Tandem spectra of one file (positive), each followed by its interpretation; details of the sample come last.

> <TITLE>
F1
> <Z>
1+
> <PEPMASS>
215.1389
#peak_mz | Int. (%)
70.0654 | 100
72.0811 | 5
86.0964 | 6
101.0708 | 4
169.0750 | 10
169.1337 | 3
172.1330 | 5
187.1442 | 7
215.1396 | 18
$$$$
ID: Composition C10H19N2O3+; not identified further. Confidence 1.00. Observed at 122 s.
Fragment ions: 215.1396 C10H19N2O3+ precursor | 187.1442 C9H19N2O2+ (loss of CO) | 172.1330 C9H18NO2+ (loss of HNCO) | 86.0964 C5H12N+ (loss of C5H7NO3) | 72.0811 C4H10N+ (loss of C6H9NO3) | 70.0654 C4H8N+ (loss of C6H11NO3)

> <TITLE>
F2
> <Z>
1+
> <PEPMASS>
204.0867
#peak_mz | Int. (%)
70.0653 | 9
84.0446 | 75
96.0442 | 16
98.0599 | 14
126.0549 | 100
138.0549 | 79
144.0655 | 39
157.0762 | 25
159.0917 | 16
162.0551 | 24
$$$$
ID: Composition C8H14NO5+; not identified further. Likely class: Organooxygen compounds. Confidence 1.00. Observed at 122 s.
Fragment ions: 144.0655 C6H10NO3+ (loss of C2H4O2) | 138.0549 C7H8NO2+ (loss of CH6O3) | 126.0549 C6H8NO2+ (loss of C2H6O3) | 98.0599 C5H8NO+ (loss of C3H6O4) | 96.0442 C5H6NO+ (loss of C3H8O4) | 84.0446 C4H6NO+ (loss of C4H8O4) | 70.0653 C4H8N+ (loss of C4H6O5)

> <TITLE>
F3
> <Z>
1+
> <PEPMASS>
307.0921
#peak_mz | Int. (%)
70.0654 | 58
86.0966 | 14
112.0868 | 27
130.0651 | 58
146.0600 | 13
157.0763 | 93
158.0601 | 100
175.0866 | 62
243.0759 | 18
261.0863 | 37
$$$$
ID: Ion C14H15N2O6+, likely [M+H]+ of C14H14N2O6; structure open. Confidence 0.76. Observed at 123 s.
Fragment ions: 261.0863 C13H13N2O4+ (loss of CH2O2) | 243.0759 C13H11N2O3+ (loss of CH2O2 + H2O) | 175.0866 C10H11N2O+ (loss of C4H4O5) | 158.0601 C10H8NO+ (loss of C4H7NO5) | 157.0763 C10H9N2+ (loss of C4H6O6) | 146.0600 C9H8NO+ (loss of C5H7NO5) | 130.0651 C9H8N+ (loss of C5H7NO6) | 70.0654 C4H8N+

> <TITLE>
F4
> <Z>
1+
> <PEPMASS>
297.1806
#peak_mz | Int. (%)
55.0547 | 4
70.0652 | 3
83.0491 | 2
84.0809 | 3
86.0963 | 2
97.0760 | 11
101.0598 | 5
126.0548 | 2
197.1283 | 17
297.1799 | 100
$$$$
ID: Ion formula probably C15H25N2O4+. Confidence 0.81. Observed at 124 s.
Fragment ions: 297.1799 C15H25N2O4+ precursor | 197.1283 C10H17N2O2+ (loss of C5H8O2) | 126.0548 C6H8NO2+ (loss of C9H17NO2) | 101.0598 C5H9O2+ (loss of C10H16N2O2) | 97.0760 C5H9N2+ | 86.0963 C5H12N+ | 84.0809 C5H10N+ | 83.0491 C5H7O+ | 70.0652 C4H8N+ | 55.0547 C4H7+

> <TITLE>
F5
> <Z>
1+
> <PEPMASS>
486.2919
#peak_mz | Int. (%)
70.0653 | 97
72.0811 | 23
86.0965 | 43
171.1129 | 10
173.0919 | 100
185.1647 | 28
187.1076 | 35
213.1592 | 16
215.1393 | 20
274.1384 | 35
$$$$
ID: Ion C22H40N5O7+, likely [M+H]+ of C22H39N5O7; structure open. Confidence 0.99. Observed at 125 s.
Fragment ions: 215.1393 C10H19N2O3+ | 213.1592 C11H21N2O2+ | 187.1076 C8H15N2O3+ | 185.1647 C10H21N2O+ | 173.0919 C7H13N2O3+ | 171.1129 C8H15N2O2+ | 86.0965 C5H12N+ | 72.0811 C4H10N+ | 70.0653 C4H8N+

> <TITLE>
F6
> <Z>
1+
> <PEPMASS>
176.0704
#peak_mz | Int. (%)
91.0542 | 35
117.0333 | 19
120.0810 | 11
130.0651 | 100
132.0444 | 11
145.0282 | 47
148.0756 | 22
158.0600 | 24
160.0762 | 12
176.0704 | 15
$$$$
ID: Composition C10H10NO2+; not identified further. Confidence 1.00. Observed at 125 s.
Fragment ions: 176.0704 C10H10NO2+ precursor | 158.0600 C10H8NO+ (loss of H2O) | 148.0756 C9H10NO+ (loss of CO) | 145.0282 C9H5O2+ (loss of CH5N) | 132.0444 C8H6NO+ (loss of C2H4O) | 130.0651 C9H8N+ (loss of CH2O2) | 120.0810 C8H10N+ (loss of C2O2) | 117.0333 C8H5O+ (loss of C2H5NO) | 91.0542 C7H7+ (loss of C3H3NO2)

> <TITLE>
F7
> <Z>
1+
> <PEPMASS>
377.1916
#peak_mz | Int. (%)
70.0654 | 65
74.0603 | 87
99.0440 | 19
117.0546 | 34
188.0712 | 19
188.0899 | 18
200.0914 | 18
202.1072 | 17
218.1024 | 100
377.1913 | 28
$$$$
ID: Ion C16H29N2O8+, likely [M+H]+ of C16H28N2O8; structure open. Confidence 0.79. Observed at 126 s.
Fragment ions: 377.1913 C16H29N2O8+ precursor | 218.1024 C9H16NO5+ (loss of C7H13NO3) | 202.1072 C9H16NO4+ (loss of C7H13NO4) | 200.0914 C9H14NO4+ (loss of C7H15NO4) | 188.0712 C11H10NO2+ (loss of C5H19NO6) | 117.0546 C5H9O3+ | 99.0440 C5H7O2+ | 74.0603 C3H8NO+ | 70.0654 C4H8N+

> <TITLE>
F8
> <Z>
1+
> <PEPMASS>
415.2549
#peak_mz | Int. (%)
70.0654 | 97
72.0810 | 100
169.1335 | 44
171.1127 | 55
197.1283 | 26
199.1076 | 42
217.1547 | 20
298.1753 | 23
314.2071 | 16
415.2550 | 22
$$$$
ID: Ion C19H35N4O6+, likely [M+H]+ of C19H34N4O6; structure open. Likely class: Polypeptides. Confidence 0.98. Observed at 127 s.
Fragment ions: 415.2550 C19H35N4O6+ precursor | 314.2071 C15H28N3O4+ (loss of C4H7NO2) | 298.1753 C14H24N3O4+ (loss of C5H11NO2) | 217.1547 C10H21N2O3+ (loss of C9H14N2O3) | 199.1076 C9H15N2O3+ | 197.1283 C10H17N2O2+ | 171.1127 C8H15N2O2+ | 169.1335 C9H17N2O+ | 72.0810 C4H10N+ | 70.0654 C4H8N+
Ranked candidates for C19H34N4O6 [M+H]+: CC(C)C(NC(=O)C(NC(=O)C1CCCN1C(=O)C(N)C(C)O)C(C)C)C(=O)O (in silico) (0.21) | other (0.79)

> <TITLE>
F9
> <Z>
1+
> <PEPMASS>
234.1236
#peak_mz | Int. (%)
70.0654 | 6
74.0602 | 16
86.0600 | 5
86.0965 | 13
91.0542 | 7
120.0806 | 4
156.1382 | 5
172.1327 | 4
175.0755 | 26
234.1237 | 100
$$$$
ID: Composition C12H16N3O2+; not identified further. Confidence 0.92. Observed at 128 s.
Fragment ions: 234.1237 C12H16N3O2+ precursor | 175.0755 C11H11O2+ (loss of CH5N3) | 120.0806 C8H10N+ (loss of C4H6N2O2) | 91.0542 C7H7+ (loss of C5H9N3O2) | 86.0965 C5H12N+ (loss of C7H4N2O2) | 86.0600 C4H8NO+ (loss of C8H8N2O) | 74.0602 C3H8NO+ (loss of C9H8N2O) | 70.0654 C4H8N+ (loss of C8H8N2O2)

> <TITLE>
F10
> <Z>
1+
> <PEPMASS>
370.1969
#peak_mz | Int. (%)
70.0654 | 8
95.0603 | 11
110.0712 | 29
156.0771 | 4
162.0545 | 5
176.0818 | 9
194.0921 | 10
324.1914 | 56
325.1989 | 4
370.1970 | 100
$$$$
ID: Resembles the [M+H]+ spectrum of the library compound (O=C(O)C(Cc1cnc[nH]1)NC1CCCC1, m/z 224.1394); the precursor differs by +C6H10O4. Formula C17H27N3O6, [M+H]+. The scaffold is a hypothesis. Observed at 128 s.
Fragment ions: 370.1970 C17H28N3O6+ precursor | 324.1914 C16H26N3O4+ (loss of CH2O2) | 156.0771 C6H10N3O2+ | 110.0712 C5H8N3+ | 95.0603 C5H7N2+

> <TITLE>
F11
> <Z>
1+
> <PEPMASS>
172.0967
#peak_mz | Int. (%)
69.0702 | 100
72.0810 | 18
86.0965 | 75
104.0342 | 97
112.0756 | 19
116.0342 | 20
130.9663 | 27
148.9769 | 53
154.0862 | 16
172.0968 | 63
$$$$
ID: Composition C8H14NO3+; not identified further. Confidence 0.99. Observed at 129 s.
Fragment ions: 172.0968 C8H14NO3+ precursor | 154.0862 C8H12NO2+ (loss of H2O) | 116.0342 C4H6NO3+ (loss of C4H8) | 112.0756 C6H10NO+ (loss of C2H4O2) | 104.0342 C3H6NO3+ (loss of C5H8) | 86.0965 C5H12N+ (loss of C3H2O3) | 72.0810 C4H10N+ (loss of C4H4O3) | 69.0702 C5H9+ (loss of C3H5NO3)

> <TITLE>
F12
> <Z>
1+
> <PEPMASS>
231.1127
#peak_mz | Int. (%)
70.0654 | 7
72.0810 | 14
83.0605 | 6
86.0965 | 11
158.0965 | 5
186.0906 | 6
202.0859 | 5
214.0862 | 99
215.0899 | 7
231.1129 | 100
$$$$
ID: Ion C13H15N2O2+, likely [M+H]+ of C13H14N2O2; structure open. Confidence 0.97. Observed at 129 s.
Fragment ions: 231.1129 C13H15N2O2+ precursor | 214.0862 C13H12NO2+ (loss of NH3) | 202.0859 C12H12NO2+ (loss of CH3N) | 186.0906 C12H12NO+ (loss of CH3NO) | 158.0965 C11H12N+ (loss of C2H3NO2) | 83.0605 C4H7N2+ (loss of C9H8O2) | 72.0810 C4H10N+ (loss of C9H5NO2) | 70.0654 C4H8N+ (loss of C9H7NO2)

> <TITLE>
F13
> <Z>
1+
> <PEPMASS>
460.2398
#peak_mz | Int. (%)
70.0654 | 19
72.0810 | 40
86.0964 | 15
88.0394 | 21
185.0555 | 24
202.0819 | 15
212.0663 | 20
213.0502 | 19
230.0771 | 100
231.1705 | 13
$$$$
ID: Ion C19H34N5O8+, likely [M+H]+ of C19H33N5O8; structure open. Confidence 0.97. Observed at 129 s.
Fragment ions: 231.1705 C11H23N2O3+ | 230.0771 C8H12N3O5+ | 213.0502 C8H9N2O5+ | 212.0663 C8H10N3O4+ | 202.0819 C7H12N3O4+ | 185.0555 C7H9N2O4+ | 88.0394 C3H6NO2+ | 86.0964 C5H12N+ | 72.0810 C4H10N+ | 70.0654 C4H8N+

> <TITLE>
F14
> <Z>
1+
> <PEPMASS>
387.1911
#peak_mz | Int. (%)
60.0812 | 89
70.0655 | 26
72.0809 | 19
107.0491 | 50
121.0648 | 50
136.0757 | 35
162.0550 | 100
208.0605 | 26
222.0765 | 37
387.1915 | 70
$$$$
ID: Ion C21H27N2O5+, likely [M]+ of C21H27N2O5; structure open. Likely class: Carboxylic acids and derivatives. Confidence 0.92. Observed at 130 s.
Fragment ions: 387.1915 C21H27N2O5+ precursor | 222.0765 C11H12NO4+ (loss of C10H15NO) | 208.0605 C10H10NO4+ (loss of C11H17NO) | 162.0550 C9H8NO2+ | 136.0757 C8H10NO+ | 121.0648 C8H9O+ | 107.0491 C7H7O+ | 72.0809 C4H10N+ | 70.0655 C4H8N+ | 60.0812 C3H10N+
Ranked candidates for C21H27N2O5 [M]+: C[N+](C)(C)C(Cc1ccc(O)cc1)C(=O)NC(Cc1ccc(O)cc1)C(=O)O (in silico) (0.22) | other (0.78)

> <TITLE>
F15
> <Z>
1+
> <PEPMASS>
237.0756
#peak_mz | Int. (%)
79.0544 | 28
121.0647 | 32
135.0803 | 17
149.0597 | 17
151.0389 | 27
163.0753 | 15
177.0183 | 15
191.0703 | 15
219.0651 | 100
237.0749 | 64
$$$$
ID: Ion C12H13O5+, likely [M+H]+ of C12H12O5; structure open. Confidence 0.73. Observed at 130 s.
Fragment ions: 237.0749 C12H13O5+ precursor | 219.0651 C12H11O4+ (loss of H2O) | 191.0703 C11H11O3+ (loss of CH2O2) | 177.0183 C9H5O4+ (loss of C3H8O) | 163.0753 C10H11O2+ (loss of C2H2O3) | 151.0389 C8H7O3+ (loss of C4H6O2) | 149.0597 C9H9O2+ (loss of C3H4O3) | 135.0803 C9H11O+ (loss of C3H2O4) | 121.0647 C8H9O+ (loss of C4H4O4) | 79.0544 C6H7+ (loss of C6H6O5)

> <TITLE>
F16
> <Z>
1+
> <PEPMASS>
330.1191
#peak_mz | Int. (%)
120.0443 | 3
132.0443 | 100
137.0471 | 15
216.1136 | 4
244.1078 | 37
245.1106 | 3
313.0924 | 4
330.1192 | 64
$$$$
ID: Level 4: C15H15N5O4 | [M+H]+. Observed at 132 s.
Fragment ions: 330.1192 C15H16N5O4+ precursor | 313.0924 C15H13N4O4+ (loss of NH3) | 244.1078 C13H14N3O2+ (loss of C2H2N2O2) | 216.1136 C12H14N3O+ (loss of C3H2N2O3) | 137.0471 C7H7NO2+• | 132.0443 C8H6NO+ (loss of C7H10N4O3)

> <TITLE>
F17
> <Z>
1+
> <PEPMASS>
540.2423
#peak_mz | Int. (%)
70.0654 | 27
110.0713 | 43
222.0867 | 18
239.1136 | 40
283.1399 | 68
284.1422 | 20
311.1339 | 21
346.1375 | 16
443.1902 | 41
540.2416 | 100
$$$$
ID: Ion C25H35N5NaO7+, likely [M+Na]+ of C25H35N5O7; structure open. Confidence 0.90. Observed at 132 s.
Fragment ions: 540.2416 C25H35N5NaO7+ precursor | 443.1902 C20H28N4NaO6+ (loss of C5H7NO) | 346.1375 C15H21N3NaO5+ (loss of C10H14N2O2) | 283.1399 C12H19N4O4+ | 239.1136 C10H15N4O3+ | 222.0867 C10H12N3O3+ | 110.0713 C5H8N3+ | 70.0654 C4H8N+
Ranked candidates for C25H35N5O7 [M+Na]+: O=C1CCC(C(=O)N2CCCC2C(=O)N2CCCC2C(=O)N2CCCC2C(=O)N2CCCC2C(=O)O)N1 (in silico) (0.17) | other (0.83)

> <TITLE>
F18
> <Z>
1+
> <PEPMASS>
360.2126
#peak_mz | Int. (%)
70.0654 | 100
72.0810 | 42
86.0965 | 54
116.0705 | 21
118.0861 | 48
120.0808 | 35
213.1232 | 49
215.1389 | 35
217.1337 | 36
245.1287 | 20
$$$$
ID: Ion C16H30N3O6+, likely [M+H]+ of C16H29N3O6; structure open. Confidence 0.96. Observed at 132 s.
Fragment ions: 245.1287 C14H17N2O2+ (loss of C2H13NO4) | 217.1337 C13H17N2O+ (loss of C3H13NO5) | 215.1389 C10H19N2O3+ (loss of C6H11NO3) | 213.1232 C10H17N2O3+ (loss of C6H13NO3) | 120.0808 C8H10N+ | 118.0861 C5H12NO2+ | 116.0705 C5H10NO2+ | 86.0965 C5H12N+ | 72.0810 C4H10N+ | 70.0654 C4H8N+

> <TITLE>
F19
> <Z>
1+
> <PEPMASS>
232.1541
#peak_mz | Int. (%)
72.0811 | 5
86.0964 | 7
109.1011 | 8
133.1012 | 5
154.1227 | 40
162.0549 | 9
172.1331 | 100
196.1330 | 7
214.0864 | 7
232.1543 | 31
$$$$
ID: Composition C11H22NO4+; not identified further. Confidence 0.92. Observed at 133 s.
Fragment ions: 232.1543 C11H22NO4+ precursor | 196.1330 C11H18NO2+ (loss of 2 H2O) | 172.1331 C9H18NO2+ (loss of C2H4O2) | 154.1227 C9H16NO+ (loss of C2H6O3) | 133.1012 C10H13+ (loss of CH9NO4) | 109.1011 C8H13+ (loss of C3H9NO4) | 86.0964 C5H12N+ (loss of C6H10O4) | 72.0811 C4H10N+ (loss of C7H12O4)

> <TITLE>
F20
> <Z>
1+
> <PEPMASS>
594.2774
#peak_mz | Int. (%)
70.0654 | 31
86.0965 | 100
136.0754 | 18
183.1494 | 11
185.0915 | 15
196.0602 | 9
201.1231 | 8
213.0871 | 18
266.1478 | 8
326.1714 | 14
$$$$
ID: Ion C27H40N5O10+, likely [M+H]+ of C27H39N5O10; structure open. Confidence 0.97. Observed at 133 s.
Fragment ions: 326.1714 C15H24N3O5+ | 213.0871 C9H13N2O4+ | 201.1231 C9H17N2O3+ | 196.0602 C9H10NO4+ | 185.0915 C8H13N2O3+ | 183.1494 C10H19N2O+ | 136.0754 C8H10NO+ | 86.0965 C5H12N+ | 70.0654 C4H8N+
Ranked candidates for C27H39N5O10 [M+H]+: CCC(C)C(NC(=O)C1CCCN1C(=O)C(N)CC(=O)O)C(=O)NC(Cc1ccc(O)cc1)C(=O)NC(CO)C(=O)O (in silico) (0.19) | other (0.81)

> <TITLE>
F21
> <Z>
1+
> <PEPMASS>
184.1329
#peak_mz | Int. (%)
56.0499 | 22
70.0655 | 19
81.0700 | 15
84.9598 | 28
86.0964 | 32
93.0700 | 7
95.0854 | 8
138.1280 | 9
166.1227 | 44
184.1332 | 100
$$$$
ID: Composition C10H18NO2+; not identified further. Confidence 0.99. Observed at 133 s.
Fragment ions: 184.1332 C10H18NO2+ precursor | 166.1227 C10H16NO+ (loss of H2O) | 138.1280 C9H16N+ (loss of CH2O2) | 95.0854 C7H11+ (loss of C3H7NO2) | 93.0700 C7H9+ (loss of C3H9NO2) | 86.0964 C5H12N+ (loss of C5H6O2) | 81.0700 C6H9+ (loss of C4H9NO2) | 70.0655 C4H8N+ (loss of C6H10O2) | 56.0499 C3H6N+ (loss of C7H12O2)

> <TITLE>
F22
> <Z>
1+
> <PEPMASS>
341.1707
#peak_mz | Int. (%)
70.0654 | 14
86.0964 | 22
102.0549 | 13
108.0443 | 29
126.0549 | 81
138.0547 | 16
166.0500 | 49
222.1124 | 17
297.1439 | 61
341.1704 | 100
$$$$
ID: C16H25N2O6+ fits the precursor and fragments; [M+H]+ of C16H24N2O6. Structure not assigned. Observed at 134 s.
Fragment ions: 341.1704 C16H25N2O6+ precursor | 297.1439 C14H21N2O5+ (loss of C2H4O) | 222.1124 C12H16NO3+ (loss of C4H9NO3) | 166.0500 C8H8NO3+ (loss of C8H17NO3) | 138.0547 C7H8NO2+ | 126.0549 C6H8NO2+ | 108.0443 C6H6NO+ | 102.0549 C4H8NO2+ | 86.0964 C5H12N+ | 70.0654 C4H8N+

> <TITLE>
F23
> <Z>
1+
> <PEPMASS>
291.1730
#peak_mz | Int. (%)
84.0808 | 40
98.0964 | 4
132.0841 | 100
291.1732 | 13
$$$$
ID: Level 3: related to the [M+H]+ ion of Met-Leu, CSCCC(N)C(=O)NC(CC(C)C)C(=O)O, with +C2H4 (+28.0313 Da). Formula C13H26N2O3S, [M+H]+. The link is tentative. Observed at 135 s.
Fragment ions: 291.1732 C13H27N2O3S+ precursor | 132.0841 C6H14NS+ (loss of C7H13NO3) | 98.0964 C6H12N+ (loss of C7H15NO3S) | 84.0808 C5H10N+

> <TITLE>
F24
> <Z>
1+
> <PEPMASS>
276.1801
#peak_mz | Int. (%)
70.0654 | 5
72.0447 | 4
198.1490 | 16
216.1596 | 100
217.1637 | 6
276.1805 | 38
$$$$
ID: Ion C13H26NO5+, likely [M+H]+ of C13H25NO5; structure open. Confidence 0.96. Observed at 135 s.
Fragment ions: 276.1805 C13H26NO5+ precursor | 216.1596 C11H22NO3+ (loss of C2H4O2) | 198.1490 C11H20NO2+ (loss of C2H6O3) | 70.0654 C4H8N+

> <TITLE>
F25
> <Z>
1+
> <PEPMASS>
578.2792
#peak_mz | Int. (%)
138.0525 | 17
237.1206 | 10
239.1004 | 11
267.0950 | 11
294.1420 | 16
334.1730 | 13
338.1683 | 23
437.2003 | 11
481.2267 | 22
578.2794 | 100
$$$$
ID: Ion C25H41N5NaO9+, likely [M+Na]+ of C25H41N5O9; structure open. Confidence 0.94. Observed at 136 s.
Fragment ions: 578.2794 C25H41N5NaO9+ precursor | 481.2267 C20H34N4NaO8+ (loss of C5H7NO) | 437.2003 C18H30N4NaO7+ (loss of C7H11NO2) | 267.0950 C10H16N2NaO5+ | 239.1004 C9H16N2NaO4+ | 237.1206 C10H18N2NaO3+ | 138.0525 C5H9NNaO2+

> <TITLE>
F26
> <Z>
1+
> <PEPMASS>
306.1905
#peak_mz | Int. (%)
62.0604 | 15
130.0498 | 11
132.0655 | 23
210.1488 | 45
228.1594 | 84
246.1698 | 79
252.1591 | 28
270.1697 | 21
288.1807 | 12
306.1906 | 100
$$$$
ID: Ion C14H28NO6+, likely [M+H]+ of C14H27NO6; structure open. Confidence 0.98. Observed at 136 s.
Fragment ions: 306.1906 C14H28NO6+ precursor | 288.1807 C14H26NO5+ (loss of H2O) | 270.1697 C14H24NO4+ (loss of 2 H2O) | 252.1591 C14H22NO3+ (loss of 3 H2O) | 246.1698 C12H24NO4+ (loss of C2H4O2) | 228.1594 C12H22NO3+ (loss of C2H6O3) | 210.1488 C12H20NO2+ (loss of C2H8O4) | 132.0655 C5H10NO3+ (loss of C9H18O3) | 130.0498 C5H8NO3+ (loss of C9H20O3) | 62.0604 C2H8NO+

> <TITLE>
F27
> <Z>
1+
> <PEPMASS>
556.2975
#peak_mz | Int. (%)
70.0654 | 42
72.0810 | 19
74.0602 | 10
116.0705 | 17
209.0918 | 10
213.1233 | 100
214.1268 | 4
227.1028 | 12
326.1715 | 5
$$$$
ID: Ion C25H42N5O9+, likely [M+H]+ of C25H41N5O9; structure open. Likely class: Polypeptides. Confidence 0.99. Observed at 137 s.
Fragment ions: 326.1715 C15H24N3O5+ | 227.1028 C10H15N2O4+ | 213.1233 C10H17N2O3+ | 209.0918 C10H13N2O3+ | 116.0705 C5H10NO2+ | 74.0602 C3H8NO+ | 72.0810 C4H10N+ | 70.0654 C4H8N+
Ranked candidates for C25H41N5O9 [M+H]+: CC(=O)NC(C(=O)NC(C(=O)NC(C(=O)N1CCCC1C(=O)N1CCCC1C(=O)O)C(C)C)C(C)O)C(C)O (in silico) (0.20) | other (0.80)

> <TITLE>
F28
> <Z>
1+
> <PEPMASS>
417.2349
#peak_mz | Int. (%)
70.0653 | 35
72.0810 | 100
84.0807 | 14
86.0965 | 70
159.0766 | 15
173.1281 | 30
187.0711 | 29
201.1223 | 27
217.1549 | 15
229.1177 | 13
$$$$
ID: Ion C18H33N4O7+, likely [M+H]+ of C18H32N4O7; structure open. Confidence 0.97. Observed at 138 s.
Fragment ions: 229.1177 C10H17N2O4+ (loss of C8H16N2O3) | 217.1549 C10H21N2O3+ | 201.1223 C9H17N2O3+ | 187.0711 C7H11N2O4+ | 173.1281 C8H17N2O2+ | 159.0766 C6H11N2O3+ | 86.0965 C5H12N+ | 84.0807 C5H10N+ | 72.0810 C4H10N+ | 70.0653 C4H8N+

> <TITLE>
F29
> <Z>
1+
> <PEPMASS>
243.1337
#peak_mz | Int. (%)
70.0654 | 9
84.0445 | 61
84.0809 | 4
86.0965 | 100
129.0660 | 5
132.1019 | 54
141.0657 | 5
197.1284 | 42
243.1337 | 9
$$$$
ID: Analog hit: Pyroglutamylvaline | CC(C)C(NC(=O)C1CCC(=O)N1)C(=O)O | [M+H]+ | delta +14.0157 | +CH2. Likely C11H18N2O4, observed as [M+H]+. Probably one more CH2 (methylated form or homolog); the site is not known. Treat the relationship as a lead only. Observed at 138 s.
Fragment ions: 243.1337 C11H19N2O4+ precursor | 197.1284 C10H17N2O2+ (loss of CH2O2) | 132.1019 C6H14NO2+ (loss of C5H5NO2) | 129.0660 C5H9N2O2+ (loss of C6H10O2) | 86.0965 C5H12N+ (loss of C6H7NO4) | 84.0809 C5H10N+ (loss of C6H9NO4) | 84.0445 C4H6NO+ (loss of C7H13NO3) | 70.0654 C4H8N+ (loss of C7H11NO4)

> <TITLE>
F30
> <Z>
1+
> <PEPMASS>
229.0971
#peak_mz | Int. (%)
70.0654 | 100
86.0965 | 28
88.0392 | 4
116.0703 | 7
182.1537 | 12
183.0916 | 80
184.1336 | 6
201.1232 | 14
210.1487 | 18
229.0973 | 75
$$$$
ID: Composition C13H13N2O2+; not identified further. Confidence 0.96. Observed at 138 s.
Fragment ions: 229.0973 C13H13N2O2+ precursor | 183.0916 C12H11N2+ (loss of CH2O2) | 88.0392 C3H6NO2+ (loss of C10H7N) | 70.0654 C4H8N+ (loss of C9H5NO2)

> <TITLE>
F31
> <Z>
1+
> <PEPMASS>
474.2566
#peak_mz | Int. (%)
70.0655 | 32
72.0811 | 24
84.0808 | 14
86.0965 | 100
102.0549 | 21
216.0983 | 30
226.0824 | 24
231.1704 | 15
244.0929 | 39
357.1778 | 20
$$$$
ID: Ion C20H36N5O8+, likely [M+H]+ of C20H35N5O8; structure open. Likely class: Polypeptides. Confidence 0.98. Observed at 139 s.
Fragment ions: 244.0929 C9H14N3O5+ | 231.1704 C11H23N2O3+ | 226.0824 C9H12N3O4+ | 216.0983 C8H14N3O4+ | 102.0549 C4H8NO2+ | 86.0965 C5H12N+ | 84.0808 C5H10N+ | 72.0811 C4H10N+ | 70.0655 C4H8N+
Ranked candidates for C20H35N5O8 [M+H]+: CC(C)CC(NC(=O)C(CCC(=O)O)NC(=O)C(N)CC(N)=O)C(=O)NC(C(=O)O)C(C)C (in silico) (0.10) | CCC(C)C(NC(=O)C(CCC(=O)O)NC(=O)C(N)CC(N)=O)C(=O)NC(C(=O)O)C(C)C (in silico) (0.03) | other (0.87)

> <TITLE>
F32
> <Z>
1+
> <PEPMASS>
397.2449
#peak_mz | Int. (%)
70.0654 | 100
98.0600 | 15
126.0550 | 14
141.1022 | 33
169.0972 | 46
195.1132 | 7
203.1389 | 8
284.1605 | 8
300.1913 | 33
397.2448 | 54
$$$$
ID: Ion C19H33N4O5+, likely [M+H]+ of C19H32N4O5; structure open. Likely class: Polypeptides. Confidence 1.00. Observed at 141 s.
Fragment ions: 397.2448 C19H33N4O5+ precursor | 300.1913 C14H26N3O4+ (loss of C5H7NO) | 284.1605 C13H22N3O4+ (loss of C6H11NO) | 203.1389 C9H19N2O3+ (loss of C10H14N2O2) | 195.1132 C10H15N2O2+ | 169.0972 C8H13N2O2+ | 141.1022 C7H13N2O+ | 126.0550 C6H8NO2+ | 98.0600 C5H8NO+ | 70.0654 C4H8N+
Ranked candidates for C19H32N4O5 [M+H]+: CC(C)CC(NC(=O)C(C)NC(=O)C1CCCN1C(=O)C1CCCN1)C(=O)O (in silico) (0.06) | CCC(C)C(NC(=O)C(C)NC(=O)C1CCCN1C(=O)C1CCCN1)C(=O)O (in silico) (0.05) | other (0.89)

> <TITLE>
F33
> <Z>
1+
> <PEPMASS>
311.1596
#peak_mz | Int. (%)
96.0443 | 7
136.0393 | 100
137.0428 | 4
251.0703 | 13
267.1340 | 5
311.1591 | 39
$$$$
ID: Ion C15H23N2O5+; neutral C15H22N2O5, RDBE 6; structure open. Observed at 141 s.
Fragment ions: 311.1591 C15H23N2O5+ precursor | 267.1340 C13H19N2O4+ (loss of C2H4O) | 136.0393 C7H6NO2+ (loss of C8H17NO3) | 96.0443 C5H6NO+

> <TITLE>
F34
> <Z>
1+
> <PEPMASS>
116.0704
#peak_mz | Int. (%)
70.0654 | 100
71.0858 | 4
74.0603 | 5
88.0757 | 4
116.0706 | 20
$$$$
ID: Composition C5H10NO2+; not identified further. Likely class: Carboxylic acids and derivatives. Possibly formed in the source. Confidence 1.00. Observed at 142 s.
Fragment ions: 116.0706 C5H10NO2+ precursor | 88.0757 C4H10NO+ (loss of CO) | 74.0603 C3H8NO+ (loss of C2H2O) | 70.0654 C4H8N+ (loss of CH2O2)

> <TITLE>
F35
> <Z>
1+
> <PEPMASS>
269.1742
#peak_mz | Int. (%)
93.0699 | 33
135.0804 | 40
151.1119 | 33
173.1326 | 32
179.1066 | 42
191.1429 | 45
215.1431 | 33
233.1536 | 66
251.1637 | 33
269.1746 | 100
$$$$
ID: Ion C15H25O4+, likely [M+H]+ of C15H24O4; structure open. Confidence 0.89. Observed at 143 s.
Fragment ions: 269.1746 C15H25O4+ precursor | 251.1637 C15H23O3+ (loss of H2O) | 233.1536 C15H21O2+ (loss of 2 H2O) | 215.1431 C15H19O+ (loss of 3 H2O) | 191.1429 C13H19O+ (loss of C2H6O3) | 179.1066 C11H15O2+ (loss of C4H10O2) | 173.1326 C13H17+ (loss of C2H8O4) | 151.1119 C10H15O+ (loss of C5H10O3) | 135.0804 C9H11O+ (loss of C6H14O3) | 93.0699 C7H9+ (loss of C8H16O4)
Ranked candidates for C15H24O4 [M+H]+: Deoxydihydro-artemisinin, CC1CCC2C(C)C(O)OC3OC4(C)CCC1C32O4 (0.10) | CC1CCC2C(C)COC3OC4(C)CCC1C32OO4 (0.03) | other (0.87)

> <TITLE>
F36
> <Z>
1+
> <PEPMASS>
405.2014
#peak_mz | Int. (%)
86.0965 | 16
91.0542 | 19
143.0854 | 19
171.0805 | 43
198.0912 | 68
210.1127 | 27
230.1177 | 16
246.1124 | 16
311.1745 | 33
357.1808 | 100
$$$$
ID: Composition C21H29N2O6+; not identified further. Likely class: Carboxylic acids and derivatives. Confidence 0.94. Observed at 145 s.
Fragment ions: 357.1808 C20H25N2O4+ (loss of CH4O2) | 311.1745 C19H23N2O2+ (loss of C2H6O4) | 246.1124 C14H16NO3+ (loss of C7H13NO3) | 230.1177 C14H16NO2+ (loss of C7H13NO4) | 210.1127 C11H16NO3+ (loss of C10H13NO3) | 198.0912 C13H12NO+ | 171.0805 C12H11O+ | 143.0854 C11H11+ | 91.0542 C7H7+ | 86.0965 C5H12N+

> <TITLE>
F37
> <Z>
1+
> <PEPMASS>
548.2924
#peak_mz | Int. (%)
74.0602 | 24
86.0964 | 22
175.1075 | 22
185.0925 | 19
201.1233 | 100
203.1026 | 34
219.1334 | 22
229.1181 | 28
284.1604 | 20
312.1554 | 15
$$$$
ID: Ion C23H42N5O10+, likely [M+H]+ of C23H41N5O10; structure open. Confidence 0.99. Observed at 145 s.
Fragment ions: 312.1554 C14H22N3O5+ | 284.1604 C13H22N3O4+ | 229.1181 C10H17N2O4+ | 219.1334 C9H19N2O4+ | 203.1026 C8H15N2O4+ | 201.1233 C9H17N2O3+ | 185.0925 C8H13N2O3+ | 175.1075 C7H15N2O3+ | 86.0964 C5H12N+ | 74.0602 C3H8NO+

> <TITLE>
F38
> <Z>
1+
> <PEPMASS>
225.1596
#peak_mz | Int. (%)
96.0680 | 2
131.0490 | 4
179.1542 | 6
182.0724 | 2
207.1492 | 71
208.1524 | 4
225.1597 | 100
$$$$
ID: Ion C12H21N2O2+, likely [M+H]+ of C12H20N2O2; structure open. Confidence 0.95. Observed at 148 s.
Fragment ions: 225.1597 C12H21N2O2+ precursor | 207.1492 C12H19N2O+ (loss of H2O) | 179.1542 C11H19N2+ (loss of CH2O2)
Ranked candidates for C12H20N2O2 [M+H]+: 8-(1-methylimidazol-2-yl)octanoic acid, Cn1ccnc1CCCCCCCC(=O)O (0.15) | other (0.85)

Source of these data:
Organism: Homo sapiens
Mass spectrometer: Q Exactive
Study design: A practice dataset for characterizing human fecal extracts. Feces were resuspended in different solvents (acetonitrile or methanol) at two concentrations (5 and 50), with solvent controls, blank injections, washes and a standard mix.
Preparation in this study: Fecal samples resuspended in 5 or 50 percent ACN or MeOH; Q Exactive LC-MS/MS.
Extract: 5% methanol
Material: feces
Data set: Fecal characterization test dataset
Tags: feces
Accession: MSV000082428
